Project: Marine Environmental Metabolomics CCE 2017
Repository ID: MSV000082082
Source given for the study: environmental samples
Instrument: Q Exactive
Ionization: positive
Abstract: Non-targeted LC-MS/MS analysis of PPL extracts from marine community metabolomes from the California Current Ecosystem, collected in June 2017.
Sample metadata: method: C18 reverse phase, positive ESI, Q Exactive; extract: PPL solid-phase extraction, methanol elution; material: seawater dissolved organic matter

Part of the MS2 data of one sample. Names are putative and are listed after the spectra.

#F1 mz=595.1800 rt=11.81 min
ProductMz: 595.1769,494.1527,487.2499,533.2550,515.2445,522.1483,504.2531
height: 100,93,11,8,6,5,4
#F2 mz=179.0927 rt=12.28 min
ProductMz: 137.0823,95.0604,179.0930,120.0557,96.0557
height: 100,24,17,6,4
ann: C6H9N4+ loss of C2H2O,C5H7N2+ loss of C3H4N2O,C8H11N4O+ (precursor),C6H6N3+ loss of C2H5NO,C4H6N3+ loss of C4H5NO

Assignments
F1 (595.1800): Unknown.
F2 (179.0927): The ion is C8H11N4O+.
